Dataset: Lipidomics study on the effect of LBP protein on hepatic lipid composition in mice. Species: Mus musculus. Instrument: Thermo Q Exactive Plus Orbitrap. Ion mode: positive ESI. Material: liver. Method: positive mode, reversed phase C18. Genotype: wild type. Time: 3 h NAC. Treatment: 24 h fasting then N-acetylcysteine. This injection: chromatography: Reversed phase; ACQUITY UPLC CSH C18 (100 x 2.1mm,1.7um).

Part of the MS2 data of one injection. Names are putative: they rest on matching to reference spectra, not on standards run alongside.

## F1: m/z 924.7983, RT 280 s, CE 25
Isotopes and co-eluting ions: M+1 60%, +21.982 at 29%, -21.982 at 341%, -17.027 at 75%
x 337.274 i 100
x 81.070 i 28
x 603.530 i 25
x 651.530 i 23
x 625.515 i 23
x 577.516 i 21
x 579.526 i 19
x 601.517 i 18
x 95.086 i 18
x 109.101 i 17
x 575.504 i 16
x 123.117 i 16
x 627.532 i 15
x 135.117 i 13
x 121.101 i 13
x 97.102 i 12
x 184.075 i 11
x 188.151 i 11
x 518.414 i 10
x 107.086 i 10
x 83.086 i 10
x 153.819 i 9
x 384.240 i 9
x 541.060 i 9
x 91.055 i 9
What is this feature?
Ion formula probably C59H106NO6+.
Peak formulas, by exact mass: 575.504: C37H67O4+; 384.240: C20H34NO6+; 337.274: C21H37O3+; 135.117: C10H15+; 123.117: C9H15+; 121.101: C9H13+; 109.101: C8H13+; 107.086: C8H11+; 97.102: C7H13+; 95.086: C7H11+; 91.055: C7H7+; 83.086: C6H11+; 81.070: C6H9+

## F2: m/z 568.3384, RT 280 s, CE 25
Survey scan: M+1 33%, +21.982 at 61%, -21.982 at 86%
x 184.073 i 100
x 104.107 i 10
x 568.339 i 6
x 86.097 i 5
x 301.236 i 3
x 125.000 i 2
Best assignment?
Level 3: LPC 22:6 | C30H50NO7P | [M+H]+.
Peak formulas, by exact mass: 568.339: C30H51NO7P+ (precursor); 184.073: C5H15NO4P+; 104.107: C5H14NO+; 86.097: C5H12N+

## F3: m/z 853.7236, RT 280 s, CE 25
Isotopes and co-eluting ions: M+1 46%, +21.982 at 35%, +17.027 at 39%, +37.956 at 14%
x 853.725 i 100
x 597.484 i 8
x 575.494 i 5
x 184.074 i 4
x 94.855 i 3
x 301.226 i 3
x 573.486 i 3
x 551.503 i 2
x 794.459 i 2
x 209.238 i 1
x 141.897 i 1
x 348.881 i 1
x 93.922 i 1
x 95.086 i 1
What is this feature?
No annotation.

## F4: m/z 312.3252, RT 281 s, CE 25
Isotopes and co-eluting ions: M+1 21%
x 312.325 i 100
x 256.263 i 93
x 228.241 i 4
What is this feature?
Ion formula C20H42NO+; adduct and structure open. Confidence 0.98.
Peak formulas, by exact mass: 312.325: C20H42NO+ (precursor); 256.263: C16H34NO+ (C4H8 lost)
Chance of each structure for C20H41NO [M+H]+: N-tert-butylhexadecanamide, CCCCCCCCCCCCCCCC(=O)NC(C)(C)C (0.22); Palmitamide, N-isobutyl-, CCCCCCCCCCCCCCCC(=O)NCC(C)C (0.06); N-butylhexadecanamide, CCCCCCCCCCCCCCCC(=O)NCCCC (0.04); other (0.68)

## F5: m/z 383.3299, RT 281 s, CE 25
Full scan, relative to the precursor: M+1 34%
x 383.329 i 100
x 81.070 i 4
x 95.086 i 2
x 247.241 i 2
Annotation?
Ion formula C27H43O+; adduct and structure open. Class: Steroids and steroid derivatives. Confidence 0.98.
Peak formulas, by exact mass: 383.329: C27H43O+ (precursor); 95.086: C7H11+; 81.070: C6H9+
Chance of each structure: 3,5-cholestadien-7-one, CC(C)CCCC(C)C1CCC2C3C(=O)C=C4C=CCCC4(C)C3CCC12C as [M+H]+ (0.36); CC(C)CCCC(C)C1CCC2C3C(C=O)=C4C=CCCC4(C)C3CCC12C as [M+H]+ (0.08); CC(C)CCCC(C)C1CCC2C3=CC=C4CC(=O)CCC4(C)C3CCC21C as [M+H]+ (0.06); 7-Oxocholesterol, CC(C)CCCC(C)C1CCC2C3C(=O)C=C4CC(O)CCC4(C)C3CCC12C as [M+H-H2O]+ (0.03); other (0.47)

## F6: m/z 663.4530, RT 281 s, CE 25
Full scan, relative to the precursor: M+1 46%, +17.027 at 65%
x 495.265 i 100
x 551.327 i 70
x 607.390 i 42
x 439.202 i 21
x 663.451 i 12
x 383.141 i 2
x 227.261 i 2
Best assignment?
Level 2: Tris(2,4-di-tert-butylphenyl)phosphate | C42H63O4P | [M+H]+ | CC(C)(C)c1ccc(OP(=O)(Oc2ccc(C(C)(C)C)cc2C(C)(C)C)Oc2ccc(C(C)(C)C)cc2C(C)(C)C)c(C(C)(C)C)c1.
Peak formulas, by exact mass: 663.451: C42H64O4P+ (precursor); 607.390: C38H56O4P+ (C4H8 lost); 551.327: C34H48O4P+; 495.265: C30H40O4P+; 383.141: C22H24O4P+

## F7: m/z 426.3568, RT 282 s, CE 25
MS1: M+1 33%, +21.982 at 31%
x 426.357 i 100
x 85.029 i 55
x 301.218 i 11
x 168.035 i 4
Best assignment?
Ion formula C25H48NO4+; adduct and structure open. Class: Fatty Acyls. Confidence 0.93.
Peak formulas, by exact mass: 426.357: C25H48NO4+ (precursor); 85.029: C4H5O2+

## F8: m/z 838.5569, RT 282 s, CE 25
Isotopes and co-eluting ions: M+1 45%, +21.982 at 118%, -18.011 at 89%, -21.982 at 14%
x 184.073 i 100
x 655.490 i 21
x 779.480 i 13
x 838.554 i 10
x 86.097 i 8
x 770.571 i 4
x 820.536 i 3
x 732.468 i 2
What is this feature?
Ion formula C46H81NO10P+; adduct and structure open. Class: Glycerophospholipids. Confidence 0.97.
Peak formulas, by exact mass: 838.554: C46H81NO10P+ (precursor); 655.490: C34H72O9P+; 184.073: C5H15NO4P+; 86.097: C5H12N+

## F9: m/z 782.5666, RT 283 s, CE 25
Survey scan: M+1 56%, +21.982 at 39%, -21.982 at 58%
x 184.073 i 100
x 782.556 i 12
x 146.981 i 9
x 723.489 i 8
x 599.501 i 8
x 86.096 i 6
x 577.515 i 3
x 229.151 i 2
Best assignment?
Ion formula C42H82NNaO8P+; adduct and structure open. Confidence 0.97.
Peak formulas, by exact mass: 599.501: C37H68NaO4+; 146.981: C2H5NaO4P+; 86.096: C5H12N+

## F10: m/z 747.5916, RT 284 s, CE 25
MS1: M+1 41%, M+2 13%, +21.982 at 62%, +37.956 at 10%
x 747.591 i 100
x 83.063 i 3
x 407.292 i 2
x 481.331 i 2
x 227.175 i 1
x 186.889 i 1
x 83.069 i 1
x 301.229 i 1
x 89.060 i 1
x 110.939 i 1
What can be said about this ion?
Unknown.

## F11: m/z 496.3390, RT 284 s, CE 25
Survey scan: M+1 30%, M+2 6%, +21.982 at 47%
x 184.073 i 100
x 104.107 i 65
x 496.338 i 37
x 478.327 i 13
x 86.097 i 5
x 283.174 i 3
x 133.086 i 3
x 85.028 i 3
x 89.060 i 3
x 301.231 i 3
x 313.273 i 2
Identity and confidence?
Lipid: LPC 16:0 (C24H50NO7P, [M+H]+).
Peak formulas, by exact mass: 496.338: C24H51NO7P+ (precursor); 184.073: C5H15NO4P+; 104.107: C5H14NO+; 86.097: C5H12N+

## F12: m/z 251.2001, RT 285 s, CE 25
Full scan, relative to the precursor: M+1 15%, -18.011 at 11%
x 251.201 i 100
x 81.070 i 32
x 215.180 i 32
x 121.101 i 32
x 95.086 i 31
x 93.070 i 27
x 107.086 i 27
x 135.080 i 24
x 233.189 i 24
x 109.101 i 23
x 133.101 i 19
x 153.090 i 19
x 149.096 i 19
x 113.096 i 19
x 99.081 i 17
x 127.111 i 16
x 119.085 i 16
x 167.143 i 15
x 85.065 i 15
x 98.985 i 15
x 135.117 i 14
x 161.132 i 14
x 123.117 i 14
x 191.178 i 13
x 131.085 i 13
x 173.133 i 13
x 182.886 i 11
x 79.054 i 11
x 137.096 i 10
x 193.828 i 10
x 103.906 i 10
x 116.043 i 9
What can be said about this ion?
Ion formula C16H27O2+; adduct and structure open. Confidence 1.00.
Peak formulas, by exact mass: 251.201: C16H27O2+ (precursor); 215.180: C16H23+ (2 H2O lost); 173.133: C13H17+ (C3H10O2 lost); 167.143: C11H19O+ (C5H8O lost); 161.132: C12H17+ (C4H10O2 lost); 153.090: C9H13O2+ (C7H14 lost); 149.096: C10H13O+; 137.096: C9H13O+; 135.117: C10H15+; 135.080: C9H11O+; 133.101: C10H13+; 131.085: C10H11+; 127.111: C8H15O+; 123.117: C9H15+; 121.101: C9H13+; 119.085: C9H11+; 113.096: C7H13O+; 109.101: C8H13+; 107.086: C8H11+; 99.081: C6H11O+; 95.086: C7H11+; 93.070: C7H9+; 85.065: C5H9O+; 81.070: C6H9+; 79.054: C6H7+
